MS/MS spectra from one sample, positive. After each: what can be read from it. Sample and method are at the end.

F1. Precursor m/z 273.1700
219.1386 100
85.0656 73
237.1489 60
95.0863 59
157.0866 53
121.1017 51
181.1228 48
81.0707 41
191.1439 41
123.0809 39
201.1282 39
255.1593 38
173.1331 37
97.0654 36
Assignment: Likely formula C14H24O5 ([M+H]+, ion C14H25O5+). (p = 0.80). tR 756 s.
Assigned peaks: 81.0707 C6H9+ | 85.0656 C5H9O+ | 95.0863 C7H11+ | 97.0654 C6H9O+ | 121.1017 C9H13+ | 123.0809 C8H11O+ | 157.0866 C8H13O3+ | 173.1331 C13H17+ | 181.1228 C11H17O2+ (C3H8O3 lost) | 191.1439 C13H19O+ (CH6O4 lost) | 201.1282 C14H17O+ (H8O4 lost) | 219.1386 C14H19O2+ (3 H2O lost) | 237.1489 C14H21O3+ (2 H2O lost) | 255.1593 C14H23O4+ (H2O lost)

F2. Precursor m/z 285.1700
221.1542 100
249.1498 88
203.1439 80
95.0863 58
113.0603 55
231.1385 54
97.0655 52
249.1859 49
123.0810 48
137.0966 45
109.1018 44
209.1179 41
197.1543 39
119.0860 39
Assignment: Composition C15H25O5+; not identified further. (p = 1.00). tR 756 s.
Assigned peaks: 95.0863 C7H11+ | 97.0655 C6H9O+ | 109.1018 C8H13+ | 113.0603 C6H9O2+ | 119.0860 C9H11+ | 123.0810 C8H11O+ | 137.0966 C9H13O+ | 197.1543 C12H21O2+ (C3H4O3 lost) | 203.1439 C14H19O+ (CH6O4 lost) | 209.1179 C12H17O3+ (C3H8O2 lost) | 221.1542 C14H21O2+ (CH2O2 + H2O lost) | 231.1385 C15H19O2+ (3 H2O lost) | 249.1498 C15H21O3+ (2 H2O lost)

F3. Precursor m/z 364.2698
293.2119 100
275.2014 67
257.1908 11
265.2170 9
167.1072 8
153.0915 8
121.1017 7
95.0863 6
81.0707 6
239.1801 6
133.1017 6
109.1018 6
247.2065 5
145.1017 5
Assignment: Likely formula C18H34O6 ([M+NH4]+, ion C18H38NO6+). (p = 0.96). tR 757 s.
Assigned peaks: 81.0707 C6H9+ | 95.0863 C7H11+ | 109.1018 C8H13+ | 121.1017 C9H13+ | 133.1017 C10H13+ | 145.1017 C11H13+ | 153.0915 C9H13O2+ | 167.1072 C10H15O2+ | 247.2065 C17H27O+ | 265.2170 C17H29O2+ (CH9NO4 lost) | 275.2014 C18H27O2+ (H11NO4 lost) | 293.2119 C18H29O3+ (H9NO3 lost)
Chance of each structure for C18H34O6 [M+NH4]+: Phloionic acid, O=C(O)CCCCCCCC(O)C(O)CCCCCCCC(=O)O 0.46 | not listed 0.54

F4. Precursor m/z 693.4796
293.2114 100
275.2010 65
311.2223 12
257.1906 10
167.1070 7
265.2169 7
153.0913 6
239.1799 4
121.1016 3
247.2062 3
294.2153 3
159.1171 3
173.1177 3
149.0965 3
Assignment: Composition C36H69O12+; not identified further. (p = 0.93). tR 757 s.
Assigned peaks: 153.0913 C9H13O2+ | 167.1070 C10H15O2+ | 239.1799 C18H23+ | 257.1906 C18H25O+ | 265.2169 C17H29O2+ | 275.2010 C18H27O2+ | 293.2114 C18H29O3+ | 311.2223 C18H31O4+
Chance of each structure for C18H34O6 [2M+H]+: Phloionic acid, O=C(O)CCCCCCCC(O)C(O)CCCCCCCC(=O)O 0.20 | not listed 0.80

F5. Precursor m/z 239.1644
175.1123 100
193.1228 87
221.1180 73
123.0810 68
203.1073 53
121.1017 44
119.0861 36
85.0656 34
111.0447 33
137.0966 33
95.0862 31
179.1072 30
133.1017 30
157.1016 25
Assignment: Composition C14H23O3+; not identified further. (p = 1.00). tR 758 s.
Assigned peaks: 85.0656 C5H9O+ | 95.0862 C7H11+ | 111.0447 C6H7O2+ | 119.0861 C9H11+ | 121.1017 C9H13+ | 123.0810 C8H11O+ | 133.1017 C10H13+ | 137.0966 C9H13O+ | 157.1016 C12H13+ (C2H10O3 lost) | 175.1123 C12H15O+ (C2H8O2 lost) | 179.1072 C11H15O2+ (C3H8O lost) | 193.1228 C12H17O2+ (C2H6O lost)

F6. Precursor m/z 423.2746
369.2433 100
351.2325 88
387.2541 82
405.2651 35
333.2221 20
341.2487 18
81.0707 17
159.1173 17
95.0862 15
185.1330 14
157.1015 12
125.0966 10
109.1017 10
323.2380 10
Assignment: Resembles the [M+H]+ spectrum of a known compound (CC(CCC(=O)O)C1CCC2C3C(=O)C(O)C4CC(O)CCC4(C)C3CCC12C, m/z 407.2792); the precursor differs by +O. (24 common, 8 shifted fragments) That gives C24H38O6 ([M+H]+). The link is tentative. tR 758 s.
Assigned peaks: 81.0707 C6H9+ | 95.0862 C7H11+ | 109.1017 C8H13+ | 125.0966 C8H13O+ | 157.1015 C12H13+ | 159.1173 C12H15+ | 185.1330 C14H17+ | 323.2380 C23H31O+ | 333.2221 C24H29O+ (H10O5 lost) | 341.2487 C23H33O2+ (CH6O4 lost) | 351.2325 C24H31O2+ (H8O4 lost) | 369.2433 C24H33O3+ (3 H2O lost) | 387.2541 C24H35O4+ (2 H2O lost) | 405.2651 C24H37O5+ (H2O lost)

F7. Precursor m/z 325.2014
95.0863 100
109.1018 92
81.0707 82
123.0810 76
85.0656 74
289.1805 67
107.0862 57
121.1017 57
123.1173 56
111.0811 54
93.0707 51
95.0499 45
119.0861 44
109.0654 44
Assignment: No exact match. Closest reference: FA 18:2;O3 ([M+H-H2O]+ 311.2217), shifted by +13.9793 (+O -H2). (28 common, 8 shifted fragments) That gives C18H29O5+. Treat the relationship as a lead only. tR 759 s.
Assigned peaks: 81.0707 C6H9+ | 93.0707 C7H9+ | 95.0499 C6H7O+ | 95.0863 C7H11+ | 107.0862 C8H11+ | 109.0654 C7H9O+ | 109.1018 C8H13+ | 111.0811 C7H11O+ | 119.0861 C9H11+ | 121.1017 C9H13+ | 123.0810 C8H11O+ | 123.1173 C9H15+ | 289.1805 C18H25O3+ (2 H2O lost)

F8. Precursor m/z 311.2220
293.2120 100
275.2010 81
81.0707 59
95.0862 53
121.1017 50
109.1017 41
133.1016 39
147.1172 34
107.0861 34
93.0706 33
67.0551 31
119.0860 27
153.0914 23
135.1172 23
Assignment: Composition C18H31O4+; not identified further. Likely class: Fatty Acyls. (p = 1.00). tR 760 s.
Assigned peaks: 67.0551 C5H7+ | 81.0707 C6H9+ | 93.0706 C7H9+ | 95.0862 C7H11+ | 107.0861 C8H11+ | 109.1017 C8H13+ | 119.0860 C9H11+ | 121.1017 C9H13+ | 133.1016 C10H13+ | 135.1172 C10H15+ | 147.1172 C11H15+ | 153.0914 C9H13O2+ | 275.2010 C18H27O2+ (2 H2O lost) | 293.2120 C18H29O3+ (H2O lost)

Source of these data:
Sample origin: Mus musculus
Instrument: Q-Exactive
Study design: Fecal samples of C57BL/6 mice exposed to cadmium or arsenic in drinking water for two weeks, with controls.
Strain: C57BL/6
Material: feces
Method: nanoLC Q-Exactive positive DDA
Time: 2 weeks exposure
Medium: drinking water
Study: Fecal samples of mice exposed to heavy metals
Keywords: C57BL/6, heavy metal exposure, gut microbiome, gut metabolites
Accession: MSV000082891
